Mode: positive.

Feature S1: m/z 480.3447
above 50% of base peak: [480.3449 [C24H51NO6P+ (precursor)] 104.1072 [C5H14NO+]]
15-50%: [240.0993 [C8H19NO5P+] 184.0733 [C5H15NO4P+] 181.0260 [C5H10O5P+] 86.0968 [C5H12N+]]
below 15%: [124.9999 [C2H6O4P+] 105.1105 60.0814 [C3H10N+]]
Ion formula C24H51NO6P+; adduct and structure open. Likely class: Glycerophospholipids. tR 23.0 min.

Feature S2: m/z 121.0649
above 50% of base peak: [121.0649 [C8H9O+ (precursor)]]
15-50%: [93.0702 [C7H9+ (loss of CO)] 91.0546 [C7H7+ (loss of CH2O)] 88.9530]
below 15%: [107.0011 106.9635 95.0495 [C6H7O+ (loss of C2H2)] 84.9601 60.9582 53.0393 [C4H5+ (loss of C4H4O)]]
Ion formula C8H9O+; adduct and structure open. tR 23.0 min.

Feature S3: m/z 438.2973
above 50% of base peak: [438.2976 [C21H45NO6P+ (precursor)] 284.2947 [C18H38NO+ (loss of C3H7O5P)] 266.2841 [C18H36N+ (loss of C3H9O6P)]]
15-50%: [420.2868 [C21H43NO5P+ (loss of H2O)]]
below 15%: [364.2613 [C18H39NO4P+ (loss of C3H6O2)] 285.2982 267.2872 155.0101 [C3H8O5P+] 84.0812 [C5H10N+] 66.0832]
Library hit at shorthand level: LPE O-16:1 | C21H44NO6P | [M+H]+. The chain is known only by its carbons and double bonds. tR 23.2 min.

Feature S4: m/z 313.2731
above 50% of base peak: [313.2755 [C19H37O3+ (precursor)]]
15-50%: [85.1017 [C6H13+] 71.0860 [C5H11+] 57.0705 [C4H9+]]
below 15%: [257.2478 [C16H33O2+ (loss of C3H4O)] 97.1018 [C7H13+] 95.0857 [C7H11+] 83.0861 [C6H11+] 81.0705 [C6H9+] 57.0341 [C3H5O+]]
Ion formula C19H37O3+; adduct and structure open. Likely class: Glycerolipids. tR 23.2 min.

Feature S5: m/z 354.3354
above 50% of base peak: [319.2994 [C22H39O+ (loss of H2O + NH3)] 111.1170 [C8H15+] 97.1014 [C7H13+] 95.0858 [C7H11+] 83.0860 [C6H11+] 81.0702 [C6H9+] 69.0704 [C5H9+]]
15-50%: [109.1016 [C8H13+] 66.0602 57.0705 [C4H9+]]
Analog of FA 22:1 amide; mass difference +15.9949, +O. 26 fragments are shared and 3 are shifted. That gives C22H43NO2 ([M+H]+). The scaffold is a hypothesis. tR 23.2 min.

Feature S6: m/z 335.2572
above 50% of base peak: [335.2577 [C21H35O3+ (precursor)]]
15-50%: [179.1428 [C12H19O+ (loss of C9H16O2)]]
below 15%: [319.2992 303.2319 [C20H31O2+ (loss of CH4O)] 279.1955 [C17H27O3+ (loss of C4H8)] 238.2164 123.0806 [C8H11O+] 109.1010 [C8H13+] 95.0859 [C7H11+] 81.0703 [C6H9+]]
Ion formula C21H35O3+; adduct and structure open. tR 23.2 min.

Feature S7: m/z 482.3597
above 50% of base peak: [104.1072 [C5H14NO+]]
15-50%: [482.3604 [C24H53NO6P+ (precursor)]]
below 15%: [184.0732 [C5H15NO4P+] 124.9999 [C2H6O4P+] 86.0968 [C5H12N+] 60.0813 [C3H10N+]]
[M+H]+ of LPC O-16:0, C24H52NO6P; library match, given at the level the spectrum supports. tR 23.3 min.

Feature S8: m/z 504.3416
above 50% of base peak: [445.2686 [C21H43NaO6P+ (loss of C3H9N)] 104.1072 [C5H14NO+]]
15-50%: [504.3422 [C24H52NNaO6P+ (precursor)] 86.0968 [C5H12N+]]
below 15%: [446.2721 146.9817 [C2H5NaO4P+] 105.1105]
Ion formula C24H52NNaO6P+; adduct and structure open. tR 23.3 min.

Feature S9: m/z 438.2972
above 50% of base peak: [266.2841 [C18H36N+ (loss of C3H9O6P)]]
15-50%: [438.2978 [C21H45NO6P+ (precursor)] 420.2871 [C21H43NO5P+ (loss of H2O)] 284.2947 [C18H38NO+ (loss of C3H7O5P)]]
below 15%: [421.2900 364.2610 [C18H39NO4P+ (loss of C3H6O2)] 285.2977 267.2873 155.0103 [C3H8O5P+] 142.0264 [C2H9NO4P+]]
[M+H]+ of LPE O-16:1, C21H44NO6P; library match, given at the level the spectrum supports. tR 23.3 min.

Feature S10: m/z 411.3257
above 50% of base peak: [411.3260 [C28H43O2+ (precursor)] 393.3152 [C28H41O+ (loss of H2O)]]
15-50%: [375.3044 [C28H39+ (loss of 2 H2O)] 175.1118 [C12H15O+] 139.0755 [C8H11O2+] 123.1175 [C9H15+] 109.1015 [C8H13+] 95.0858 [C7H11+] 83.0860 [C6H11+] 69.0704 [C5H9+]]
Ion formula C28H43O2+; adduct and structure open. tR 23.3 min.

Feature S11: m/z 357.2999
above 50% of base peak: [339.2895 [C21H39O3+ (loss of H2O)] 265.2525 [C18H33O+ (loss of C3H8O3)] 247.2421 [C18H31+ (loss of C3H10O4)] 135.1169 [C10H15+] 121.1013 [C9H13+] 95.0859 [C7H11+]]
15-50%: [109.1014 [C8H13+] 97.1015 [C7H13+] 83.0860 [C6H11+] 81.0703 [C6H9+]]
C21H40O4, seen as [M+H]+: MG 18:1. tR 23.4 min.

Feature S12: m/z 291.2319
above 50% of base peak: [291.2317 [C19H31O2+ (precursor)]]
15-50%: [259.2055 [C18H27O+ (loss of CH4O)] 241.1951 [C18H25+ (loss of CH6O2)] 175.1481 [C13H19+ (loss of C6H12O2)] 163.1481 [C12H19+ (loss of C7H12O2)] 149.1325 [C11H17+ (loss of C8H14O2)] 135.1168 [C10H15+ (loss of C9H16O2)] 121.1013 [C9H13+ (loss of C10H18O2)] 109.1014 [C8H13+ (loss of C11H18O2)] 95.0858 [C7H11+ (loss of C12H20O2)]]
Ion formula C19H31O2+; adduct and structure open. tR 23.4 min.

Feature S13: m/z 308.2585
above 50% of base peak: [149.1326 [C11H17+ (loss of C8H17NO2)] 135.1168 [C10H15+ (loss of C9H19NO2)] 121.1013 [C9H13+ (loss of C10H21NO2)] 109.1014 [C8H13+ (loss of C11H21NO2)] 107.0858 [C8H11+] 95.0858 [C7H11+] 93.0702 [C7H9+] 81.0703 [C6H9+] 67.0548 [C5H7+]]
15-50%: [79.0546 [C6H7+]]
Ion formula C19H34NO2+; adduct and structure open. tR 23.4 min.

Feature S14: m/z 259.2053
above 50% of base peak: [259.2054 [C18H27O+ (precursor)] 241.1948 [C18H25+ (loss of H2O)] 105.0701 [C8H9+ (loss of C10H18O)]]
15-50%: [175.1480 [C13H19+ (loss of C5H8O)] 173.1324 [C13H17+ (loss of C5H10O)] 171.1166 [C13H15+ (loss of C5H12O)] 159.1168 [C12H15+ (loss of C6H12O)] 147.1167 [C11H15+ (loss of C7H12O)]]
below 15%: [133.1011 [C10H13+ (loss of C8H14O)] 117.0699 [C9H9+ (loss of C9H18O)]]
Ion formula C18H27O+; adduct and structure open. tR 23.4 min.

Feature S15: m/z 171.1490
above 50% of base peak: [171.1490 [C9H19N2O+ (precursor)] 89.0713 [C3H9N2O+ (loss of C6H10)]]
15-50%: [143.0856 129.0699 72.0448 [C3H6NO+ (loss of C6H13N)]]
below 15%: [139.1115 84.9601 83.0859 [C6H11+ (loss of C3H8N2O)] 69.0704 [C5H9+ (loss of C4H10N2O)] 66.0618]
Ion C9H19N2O+, likely [M+H]+ of C9H18N2O; structure open. tR 23.5 min.
Ranked candidates for C9H18N2O [M+H]+: 3-Cyclohexyl-1,1-dimethylurea, CN(C)C(=O)NC1CCCCC1, p=0.30; none of these, p=0.70

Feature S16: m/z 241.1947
above 50% of base peak: [241.1949 [C18H25+ (precursor)]]
15-50%: [171.1167 [C13H15+ (loss of C5H10)] 159.1168 [C12H15+ (loss of C6H10)]]
below 15%: [199.1480 [C15H19+ (loss of C3H6)] 185.1325 [C14H17+ (loss of C4H8)] 173.1324 [C13H17+ (loss of C5H8)] 157.1012 [C12H13+ (loss of C6H12)] 131.0855 [C10H11+ (loss of C8H14)] 129.0699 [C10H9+ (loss of C8H16)] 117.0700 [C9H9+ (loss of C9H16)]]
Ion formula C18H25+; adduct and structure open. tR 23.5 min.

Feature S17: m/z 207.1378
above 50% of base peak: [175.1116 [C12H15O+ (loss of CH4O)] 157.1011 [C12H13+ (loss of CH6O2)] 91.0545 [C7H7+ (loss of C6H12O2)]]
15-50%: [147.1168 [C11H15+ (loss of C2H4O2)] 133.1012 [C10H13+ (loss of C3H6O2)] 69.0704 [C5H9+ (loss of C8H10O2)]]
below 15%: [207.1374 [C13H19O2+ (precursor)] 129.0699 [C10H9+ (loss of C3H10O2)] 105.0701 [C8H9+ (loss of C5H10O2)] 97.0651 [C6H9O+ (loss of C7H10O)]]
Ion formula C13H19O2+; adduct and structure open. tR 23.5 min.

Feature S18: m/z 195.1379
above 50% of base peak: [163.1116 [C11H15O+ (loss of CH4O)] 135.1168 [C10H15+ (loss of C2H4O2)] 121.1012 [C9H13+ (loss of C3H6O2)] 67.0547 [C5H7+ (loss of C7H12O2)]]
15-50%: [145.1012 [C11H13+ (loss of CH6O2)] 119.0855 [C9H11+ (loss of C3H8O2)] 93.0702 [C7H9+ (loss of C5H10O2)] 85.0652 [C5H9O+ (loss of C7H10O)] 81.0702 [C6H9+ (loss of C6H10O2)] 79.0546 [C6H7+ (loss of C6H12O2)]]
Ion formula C12H19O2+; adduct and structure open. tR 23.5 min.

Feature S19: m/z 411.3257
above 50% of base peak: [411.3251 [C28H43O2+ (precursor)] 393.3148 [C28H41O+ (loss of H2O)]]
15-50%: [375.3043 [C28H39+ (loss of 2 H2O)] 123.1168 [C9H15+] 109.1014 [C8H13+] 97.1014 [C7H13+] 95.0858 [C7H11+] 83.0859 [C6H11+] 81.0703 [C6H9+] 69.0704 [C5H9+]]
Ion formula C28H43O2+; adduct and structure open. tR 23.5 min.

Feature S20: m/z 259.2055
above 50% of base peak: [259.2055 [C18H27O+ (precursor)] 241.1950 [C18H25+ (loss of H2O)] 105.0701 [C8H9+ (loss of C10H18O)]]
15-50%: [175.1480 [C13H19+ (loss of C5H8O)] 173.1327 [C13H17+ (loss of C5H10O)] 171.1171 [C13H15+ (loss of C5H12O)] 159.1169 [C12H15+ (loss of C6H12O)] 147.1170 [C11H15+ (loss of C7H12O)] 117.0703 [C9H9+ (loss of C9H18O)]]
below 15%: [133.1011 [C10H13+ (loss of C8H14O)]]
Ion formula C18H27O+; adduct and structure open. tR 23.6 min.

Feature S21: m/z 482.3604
above 50% of base peak: [104.1071 [C5H14NO+]]
15-50%: [482.3611 [C24H53NO6P+ (precursor)]]
below 15%: [184.0732 [C5H15NO4P+] 124.9998 [C2H6O4P+] 105.1104 86.0967 [C5H12N+] 60.0813 [C3H10N+]]
C24H52NO6P, seen as [M+H]+: LPC O-16:0. The spectrum gives chain length, not branching or attachment site. tR 23.6 min.

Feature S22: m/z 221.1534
above 50% of base peak: [221.1535 [C14H21O2+ (precursor)]]
15-50%: [203.1430 [C14H19O+ (loss of H2O)] 161.1323 [C12H17+ (loss of C2H4O2)]]
below 15%: [193.1594 [C13H21O+ (loss of CO)] 185.1324 [C14H17+ (loss of 2 H2O)] 175.1482 [C13H19+ (loss of CH2O2)] 121.1011 [C9H13+ (loss of C5H8O2)] 119.0858 [C9H11+ (loss of C5H10O2)] 107.0857 [C8H11+ (loss of C6H10O2)] 93.0700 [C7H9+ (loss of C7H12O2)]]
Ion formula C14H21O2+; adduct and structure open. tR 23.6 min.

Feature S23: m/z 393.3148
above 50% of base peak: [375.3042 [C28H39+ (loss of H2O)]]
15-50%: [376.3073 223.1480 [C17H19+ (loss of C11H22O)] 157.1012 [C12H13+]]
below 15%: [393.3152 [C28H41O+ (precursor)] 249.1632 221.1326 [C17H17+ (loss of C11H24O)] 209.1323 [C16H17+ (loss of C12H24O)] 95.0857 [C7H11+] 69.0704 [C5H9+]]
Ion formula probably C28H41O+. tR 23.6 min.

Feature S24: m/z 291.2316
above 50% of base peak: [291.2334 [C19H31O2+ (precursor)]]
15-50%: [259.2055 [C18H27O+ (loss of CH4O)] 175.1481 [C13H19+ (loss of C6H12O2)] 163.1477 [C12H19+ (loss of C7H12O2)] 149.1326 [C11H17+ (loss of C8H14O2)] 135.1168 [C10H15+ (loss of C9H16O2)] 121.1013 [C9H13+ (loss of C10H18O2)] 109.1015 [C8H13+ (loss of C11H18O2)] 95.0859 [C7H11+ (loss of C12H20O2)] 81.0704 [C6H9+]]
Ion formula C19H31O2+; adduct and structure open. tR 23.6 min.

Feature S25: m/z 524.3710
above 50% of base peak: [184.0732 [C5H15NO4P+] 104.1072 [C5H14NO+]]
15-50%: [524.3708 [C26H55NO7P+ (precursor)]]
below 15%: [506.3599 [C26H53NO6P+ (loss of H2O)] 185.0771 86.0967 [C5H12N+] 64.9997 64.9958 60.0813]
LPC 18:0, C26H54NO7P, [M+H]+; lysophosphatidylcholine by its class-specific fragments. tR 23.7 min.

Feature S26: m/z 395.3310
above 50% of base peak: [69.0704 [C5H9+]]
15-50%: [395.3307 [C28H43O+ (precursor)] 125.1325 [C9H17+] 83.0859 [C6H11+] 57.0705 [C4H9+]]
below 15%: [377.3199 [C28H41+ (loss of H2O)] 311.2366 [C22H31O+ (loss of C6H12)] 269.1899 [C19H25O+ (loss of C9H18)] 253.1949 [C19H25+ (loss of C9H18O)] 251.1791 [C19H23+ (loss of C9H20O)]]
Ion formula C28H43O+; adduct and structure open. tR 23.7 min.

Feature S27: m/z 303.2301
above 50% of base peak: [111.1171 [C8H15+ (loss of C10H17NaO2)]]
15-50%: [259.9224 257.2265 104.1073 71.0856 [C5H11+] 69.0702 [C5H9+] 57.0705 [C4H9+]]
below 15%: [194.9514 81.0697 [C6H9+] 73.9689]
Ion formula C18H32NaO2+; adduct and structure open. This ion alone may not settle the call. tR 23.7 min.

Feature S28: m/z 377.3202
above 50% of base peak: [377.3202 [C28H41+ (precursor)]]
15-50%: [159.1169 [C12H15+] 157.1012 [C12H13+]]
below 15%: [253.1950 [C19H25+ (loss of C9H16)] 251.1788 197.1322 [C15H17+ (loss of C13H24)] 171.1168 [C13H15+] 149.1326 [C11H17+] 83.0860 [C6H11+] 69.0704 [C5H9+]]
Ion formula C28H41+; adduct and structure open. tR 23.7 min.
Ranked candidates for C28H44O2 [M+H-2H2O]+: CC1=C(C=CC2=CCCC3(C)C2CCC3C(C)C=CC(C)C(C)C)CC(O)CC1O, p=0.06; CC(C)C(C)C=CC(C)C1CCC2C3=C(CCC21C)C1(C)CCC(O)CC1(O)C=C3 (in silico), p=0.05; none of these, p=0.89

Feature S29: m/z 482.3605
above 50% of base peak: [104.1073 [C5H14NO+]]
15-50%: [482.3613 [C24H53NO6P+ (precursor)]]
below 15%: [341.3051 184.0733 [C5H15NO4P+] 125.0000 [C2H6O4P+] 105.1104 86.0968 [C5H12N+] 62.0606 60.0814 [C3H10N+]]
LPC O-16:0, C24H52NO6P, [M+H]+ (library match). Branching and the place of the chain on the backbone are not determined. tR 23.7 min.

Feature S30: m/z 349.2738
above 50% of base peak: [349.2737 [C22H37O3+ (precursor)]]
15-50%: [179.1430 [C12H19O+ (loss of C10H18O2)]]
below 15%: [339.2384 322.2300 321.2272 317.2471 [C21H33O2+ (loss of CH4O)] 293.2118 [C18H29O3+ (loss of C4H8)] 180.1465 99.0804 [C6H11O+] 71.0861 [C5H11+]]
Ion formula C22H37O3+; adduct and structure open. tR 23.7 min.

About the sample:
Organism: Pavona decussata
Mass spectrometer: ThermoTM Q-ExactiveTM mass spectrometer
Preparation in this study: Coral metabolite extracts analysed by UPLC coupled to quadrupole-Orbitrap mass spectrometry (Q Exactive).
Material: coral
Data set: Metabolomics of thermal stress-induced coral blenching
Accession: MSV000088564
